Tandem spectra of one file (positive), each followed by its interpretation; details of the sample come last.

{"id": "F1", "charge": "1+", "selected_ion_mz": 465.2821, "msms": [[167.1043,0.03],[237.1100,0.04,"C11H18NaO4+"],[251.1620,0.02],[303.1931,0.14,"C17H28NaO3+"],[321.1672,0.24,"C16H26NaO5+"],[321.2034,0.42,"C17H30NaO4+"],[339.1780,0.09,"C16H28NaO6+"],[359.2557,0.06,"C21H36NaO3+"],[361.1988,0.07,"C19H30NaO5+"],[377.2669,0.04,"C21H38NaO4+ (loss of C3H4O3)"],[385.2694,0.02],[429.2622,0.03],[447.2719,1.00,"C24H40NaO6+ (loss of H2O)"],[465.2827,0.81,"C24H42NaO7+ (precursor)"]]}
ID: Likely formula C24H42O7 ([M+Na]+, ion C24H42NaO7+). Confidence 0.98. tR 16.2 min.

{"id": "F2", "charge": "1+", "selected_ion_mz": 537.3029, "msms": [[239.0888,0.04,"C10H16NaO5+"],[251.1618,0.03],[259.1675,0.02],[267.0839,0.02],[303.1564,0.04],[303.1921,0.18,"C17H28NaO3+"],[304.1955,0.03],[309.1308,0.11,"C14H22NaO6+"],[321.1670,0.03],[321.2029,0.21,"C17H30NaO4+"],[322.2063,0.03],[385.2710,0.10,"C23H38NaO3+"],[393.1884,0.19,"C19H30NaO7+"],[394.1922,0.03],[403.2823,0.03],[411.1990,0.06,"C19H32NaO8+"],[429.2610,0.30,"C24H38NaO5+"],[430.2642,0.06],[433.2189,0.04],[447.2717,0.09,"C24H40NaO6+ (loss of C3H6O3)"],[501.2817,0.03],[519.2925,1.00,"C27H44NaO8+ (loss of H2O)"],[520.2957,0.26],[537.3023,0.36,"C27H46NaO9+ (precursor)"]]}
ID: Likely formula C27H46O9 ([M+Na]+, ion C27H46NaO9+). Confidence 0.98. tR 16.4 min.

{"id": "F3", "charge": "1+", "selected_ion_mz": 425.2897, "msms": [[69.0701,0.29,"C5H9+"],[81.0700,0.38,"C6H9+"],[85.0649,0.41,"C5H9O+"],[93.0700,0.38,"C7H9+"],[95.0492,0.60,"C6H7O+"],[95.0857,0.58,"C7H11+"],[105.0698,0.31,"C8H9+"],[107.0855,0.46,"C8H11+"],[109.0650,0.39,"C7H9O+"],[109.1011,1.00,"C8H13+"],[119.0860,0.52,"C9H11+"],[121.1013,0.52,"C9H13+"],[123.0807,0.28,"C8H11O+"],[123.1169,0.36,"C9H15+"],[131.0864,0.20],[133.1014,0.40,"C10H13+"],[135.1173,0.34,"C10H15+"],[141.0916,0.30,"C8H13O2+"],[145.1016,0.61,"C11H13+"],[151.1118,0.38,"C10H15O+"],[155.0705,0.38,"C8H11O3+"],[157.1015,0.20,"C12H13+"],[159.0818,0.32],[159.1172,0.48,"C12H15+"],[161.0959,0.31,"C11H13O+"],[161.1325,0.46,"C12H17+"],[163.1123,0.24,"C11H15O+"],[173.0959,0.28,"C12H13O+"],[173.1327,0.24,"C13H17+"],[187.1122,0.50,"C13H15O+"],[193.1586,0.27,"C13H21O+"],[205.1239,0.30],[213.1272,0.30,"C15H17O+"],[219.1746,0.28,"C15H23O+"],[231.1378,0.30,"C15H19O2+"],[381.2079,0.30]]}
ID: The ion is C24H41O6+. Confidence 0.91. tR 16.2 min.

{"id": "F4", "charge": "1+", "selected_ion_mz": 467.1913, "msms": [[69.0694,0.14,"C5H9+"],[97.1005,0.12,"C7H13+"],[99.0068,0.08,"C4H3O3+"],[107.0847,0.05,"C8H11+"],[121.0648,0.05,"C8H9O+"],[121.1007,0.06,"C9H13+"],[133.1003,0.09,"C10H13+"],[135.0797,0.07,"C9H11O+"],[147.0788,0.08],[149.0234,1.00,"C8H5O3+"],[151.0743,0.09,"C9H11O2+"],[157.0487,0.11,"C7H9O4+"],[157.1006,0.05,"C12H13+"],[169.9433,0.05],[170.9466,0.05],[184.0721,0.10,"C9H12O4+•"],[185.0068,0.09],[185.0955,0.08,"C13H13O+"],[189.0541,0.31,"C11H9O3+"],[193.0481,0.05],[197.1321,0.05,"C15H17+"],[207.0643,0.14,"C11H11O4+"],[227.0518,0.06],[231.1367,0.05],[235.0954,0.11,"C13H15O4+"],[253.1065,0.27,"C13H17O5+"],[293.1388,0.20,"C16H21O5+"],[299.9641,0.09],[300.9700,0.18],[391.1382,0.18,"C20H23O8+ (loss of C3H8O2)"],[456.9956,0.05]]}
ID: The ion is C23H31O10+. Confidence 0.95. tR 15.0 min.

{"id": "F5", "charge": "1+", "selected_ion_mz": 210.1851, "msms": [[83.0854,0.13,"C6H11+"],[128.1070,0.73,"C7H14NO+ (loss of C6H10)"],[210.1854,1.00,"C13H24NO+ (precursor)"]]}
ID: Likely formula C13H23NO ([M+H]+, ion C13H24NO+). Confidence 0.97. tR 16.2 min.
Candidates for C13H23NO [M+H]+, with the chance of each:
- N,N-dicyclohexylformamide, O=CN(C1CCCCC1)C1CCCCC1 (40%)
- N-cyclohexylcyclohexanecarboxamide, O=C(NC1CCCCC1)C1CCCCC1 (7%)
- not listed (53%)

{"id": "F6", "charge": "1+", "selected_ion_mz": 268.0968, "msms": [[184.1122,0.01,"C13H14N+ (loss of C3O3)"],[212.1073,0.13,"C14H14NO+ (loss of C2O2)"],[213.1106,0.02],[227.1193,0.01],[240.1022,0.03,"C15H14NO2+ (loss of CO)"],[268.0971,1.00,"C16H14NO3+ (precursor)"]]}
ID: The ion is C16H14NO3+. Confidence 0.99. tR 15.6 min.
Candidates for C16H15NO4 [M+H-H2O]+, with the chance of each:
- Coumarin 343, O=C(O)c1cc2cc3c4c(c2oc1=O)CCCN4CCC3 (30%)
- not listed (70%)

{"id": "F7", "charge": "1+", "selected_ion_mz": 467.1912, "msms": [[59.0490,0.18,"C3H7O+"],[69.0693,0.11,"C5H9+"],[93.0692,0.08,"C7H9+"],[95.0849,0.07,"C7H11+"],[99.0076,0.18,"C4H3O3+"],[103.0384,0.11,"C4H7O3+"],[107.0844,0.08],[143.0851,0.07,"C11H11+"],[149.0234,1.00,"C8H5O3+"],[157.0498,0.27,"C7H9O4+"],[161.0956,0.07,"C11H13O+"],[165.0545,0.05,"C9H9O3+"],[185.0802,0.09,"C9H13O4+"],[189.0544,0.21,"C11H9O3+"],[207.0661,0.17],[213.1270,0.06,"C15H17O+"],[235.0952,0.10,"C13H15O4+"],[253.1073,0.32,"C13H17O5+"],[293.1371,0.29,"C16H21O5+"],[299.9630,0.07],[300.9695,0.11],[391.1345,0.15]]}
ID: The ion is C23H31O10+. Confidence 0.95. tR 15.2 min.

{"id": "F8", "charge": "1+", "selected_ion_mz": 268.0968, "msms": [[184.1124,0.01,"C13H14N+ (loss of C3O3)"],[212.1072,0.12,"C14H14NO+ (loss of C2O2)"],[213.1106,0.02],[240.1022,0.02,"C15H14NO2+ (loss of CO)"],[268.0971,1.00,"C16H14NO3+ (precursor)"]]}
ID: The ion is C16H14NO3+. Confidence 0.99. tR 15.7 min.
Candidates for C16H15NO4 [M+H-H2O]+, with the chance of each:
- Coumarin 343, O=C(O)c1cc2cc3c4c(c2oc1=O)CCCN4CCC3 (30%)
- not listed (70%)

{"id": "F9", "charge": "1+", "selected_ion_mz": 452.3581, "msms": [[57.0334,0.91,"C3H5O+"],[59.0490,0.32,"C3H7O+"],[81.0693,0.21,"C6H9+"],[95.0852,0.06,"C7H11+"],[97.0646,0.06,"C6H9O+"],[99.0803,0.35,"C6H11O+"],[107.1236,0.06],[115.0753,0.78,"C6H11O2+"],[117.0903,0.22,"C6H13O2+"],[125.0947,0.06],[149.0225,0.12],[157.1224,1.00,"C9H17O2+"],[158.8079,0.05],[193.0480,0.19],[194.0515,0.15],[200.9266,0.06],[227.1065,0.06],[275.2188,0.06],[443.9623,0.06]]}
ID: Likely formula C23H46O7 ([M+NH4]+, ion C23H50NO7+). Confidence 0.92. tR 15.1 min.

{"id": "F10", "charge": "1+", "selected_ion_mz": 437.2268, "msms": [[120.9660,0.03],[139.0726,0.03],[146.9818,0.38,"C2H5NaO4P+"],[149.0235,0.04,"C8H5O3+"],[157.0835,0.43,"C6H14NaO3+"],[164.9924,0.07,"C2H7NaO5P+"],[167.0339,0.02],[203.0443,0.09,"C6H13NaO4P+"],[219.0393,0.31,"C6H13NaO5P+"],[221.0550,0.26,"C6H15NaO5P+"],[237.0499,0.51,"C6H15NaO6P+"],[253.1061,0.04],[321.1440,0.13,"C12H27NaO6P+"],[321.1714,0.03],[337.1387,1.00,"C12H27NaO7P+"],[338.1420,0.03],[437.2285,0.73,"C18H39NaO8P+ (precursor)"]]}
ID: Likely formula C18H39O8P ([M+Na]+, ion C18H39NaO8P+). Confidence 0.97. tR 14.9 min.
Candidates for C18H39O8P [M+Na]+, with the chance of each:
- bis(2-butoxyethyl) 2-(4-hydroxybutoxy)ethyl phosphate, CCCCOCCOP(=O)(OCCOCCCC)OCCOCCCCO (36%)
- bis(2-butoxyethyl) 2-(3-hydroxybutoxy)ethyl phosphate, CCCCOCCOP(=O)(OCCOCCCC)OCCOCCC(C)O (25%)
- bis(2-butoxyethyl) 2-(2-hydroxybutoxy)ethyl phosphate, CCCCOCCOP(=O)(OCCOCCCC)OCCOCC(O)CC (in silico) (4%)
- not listed (35%)

{"id": "F11", "charge": "1+", "selected_ion_mz": 630.4420, "msms": [[59.0490,0.46,"C3H7O+"],[103.0751,0.12,"C5H11O2+"],[115.0754,0.03],[117.0907,0.09,"C6H13O2+"],[131.0702,1.00,"C6H11O3+"]]}
ID: Likely formula C30H60O12 ([M+NH4]+, ion C30H64NO12+). Confidence 0.96. tR 15.4 min.
Candidates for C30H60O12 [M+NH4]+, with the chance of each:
- CC(O)COC(C)COC(C)COC(C)COC(C)COC(C)COC(C)COC(C)COC(C)COC(C)C(=O)O (in silico) (11%)
- CC(O)COC(C)COC(C)COC(C)COC(C)COC(C)COC(C)COC(C)COC(C)COCCC(=O)O (4%)
- not listed (85%)

{"id": "F12", "charge": "1+", "selected_ion_mz": 258.2063, "msms": [[58.0651,0.03],[101.0597,0.07,"C5H9O2+"],[129.0548,0.08,"C6H9O3+"],[130.1592,0.17,"C8H20N+"],[170.1179,0.04,"C9H16NO2+ (loss of C5H12O)"],[198.1856,0.53,"C12H24NO+ (loss of C2H4O2)"],[199.1890,0.02],[226.1805,1.00,"C13H24NO2+ (loss of CH4O)"],[227.1839,0.05]]}
ID: Likely formula C14H27NO3 ([M+H]+, ion C14H28NO3+). Confidence 1.00. tR 15.7 min.
Candidates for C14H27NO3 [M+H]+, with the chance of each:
- CCCCN(CCCC)C(=O)CCCC(=O)OC (in silico) (19%)
- not listed (81%)

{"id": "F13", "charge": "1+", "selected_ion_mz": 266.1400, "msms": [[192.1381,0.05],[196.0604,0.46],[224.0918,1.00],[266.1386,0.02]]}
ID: No confident match or formula. tR 16.0 min.

{"id": "F14", "charge": "1+", "selected_ion_mz": 214.1260, "msms": [[57.0697,0.06,"C4H9+ from *CCCC"],[71.0854,0.11,"C5H11+ from *CCCCC"],[102.0006,1.00,"C3H4NOS+"],[141.0005,0.05],[168.0570,0.04],[214.1261,0.40,"C11H20NOS+ (precursor)"]]}
ID: Best structure, with high confidence: Octhilinone, CCCCCCCCn1sccc1=O (C11H19NOS, [M+H]+). Likely class: Heteroaromatic compounds. Confidence 0.91. tR 15.2 min.
Candidates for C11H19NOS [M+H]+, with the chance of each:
- Octhilinone, CCCCCCCCn1sccc1=O (91%)
- not listed (9%)

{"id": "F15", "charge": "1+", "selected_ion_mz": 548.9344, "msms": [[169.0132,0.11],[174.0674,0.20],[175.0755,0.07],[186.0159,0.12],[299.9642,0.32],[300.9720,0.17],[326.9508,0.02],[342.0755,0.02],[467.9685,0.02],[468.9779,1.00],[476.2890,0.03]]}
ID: No confident match or formula. tR 16.6 min.

{"id": "F16", "charge": "1+", "selected_ion_mz": 629.2604, "msms": [[257.1286,0.12,"C15H17N2O2+"],[301.1193,0.05],[341.1497,0.06,"C19H21N2O4+"],[425.1962,0.04],[439.2125,0.27,"C27H27N4O2+"],[440.2177,0.12],[468.2501,0.03],[469.1874,0.13,"C27H25N4O4+"],[470.1883,0.05],[483.2023,0.37,"C28H27N4O4+"],[484.2081,0.27,"C25H30N3O7+"],[485.2139,0.05],[494.2301,0.05],[497.2172,0.11,"C29H29N4O4+"],[498.2202,0.05],[511.2340,0.14,"C30H31N4O4+"],[512.2410,0.35],[513.2449,0.12],[525.2504,0.10],[541.2034,0.05],[541.2751,0.07],[551.2303,0.05],[553.2438,0.08,"C32H33N4O5+ (loss of C2H4O3)"],[555.2228,0.15,"C31H31N4O6+ (loss of C3H6O2)"],[556.2309,0.93],[557.2341,0.34],[558.2344,0.04],[567.2581,0.04],[569.2390,0.23,"C32H33N4O6+ (loss of C2H4O2)"],[570.2432,0.10],[583.2545,0.39,"C33H35N4O6+ (loss of CH2O2)"],[584.2587,0.16],[585.2701,1.00,"C33H37N4O6+ (loss of CO2)"],[586.2736,0.37],[587.2753,0.04],[629.2604,0.32,"C34H37N4O8+ (precursor)"]]}
ID: Likely formula C34H36N4O8 ([M+H]+, ion C34H37N4O8+). Likely class: Tetrapyrroles and derivatives. Confidence 0.98. tR 16.2 min.

{"id": "F17", "charge": "1+", "selected_ion_mz": 437.1806, "msms": [[69.0697,0.24,"C5H9+"],[99.0075,0.18,"C4H3O3+"],[146.9818,0.12],[149.0234,1.00,"C8H5O3+"],[157.0472,0.11],[157.0831,0.09],[167.0340,0.13,"C8H7O4+"],[185.0453,0.02],[185.0809,0.22,"C9H13O4+"],[203.0442,0.03],[217.0864,0.07,"C13H13O3+"],[219.0392,0.04],[221.0558,0.05],[235.0966,0.19,"C13H15O4+"],[237.0138,0.13],[237.0487,0.11],[253.1069,0.44,"C13H17O5+"],[321.1433,0.03],[321.1745,0.04],[337.1018,0.13],[337.1385,0.19],[351.1067,0.03]]}
ID: The ion is C22H29O9+. Confidence 0.94. tR 15.8 min.
Candidates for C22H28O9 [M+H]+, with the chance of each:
- CC(C)(CO)COC(=O)c1ccc(C(=O)OCC(C)(C)COC(=O)C=CC(=O)O)cc1 (in silico) (13%)
- not listed (87%)

{"id": "F18", "charge": "1+", "selected_ion_mz": 268.0966, "msms": [[184.1122,0.01,"C13H14N+ (loss of C3O3)"],[212.1071,0.12,"C14H14NO+ (loss of C2O2)"],[213.1108,0.02],[240.1021,0.02,"C15H14NO2+ (loss of CO)"],[268.0970,1.00,"C16H14NO3+ (precursor)"]]}
ID: The ion is C16H14NO3+. Confidence 0.99. tR 15.8 min.
Candidates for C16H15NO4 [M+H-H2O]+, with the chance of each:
- Coumarin 343, O=C(O)c1cc2cc3c4c(c2oc1=O)CCCN4CCC3 (30%)
- not listed (70%)

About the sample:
Source given for the study: environmental samples
MS platform: Q Exactive
Preparation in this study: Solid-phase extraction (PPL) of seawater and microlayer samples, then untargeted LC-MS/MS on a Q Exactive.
Sample: setting: seaspray mesocosm; extract: solid-phase extraction (PPL); material: dissolved organic matter
Title: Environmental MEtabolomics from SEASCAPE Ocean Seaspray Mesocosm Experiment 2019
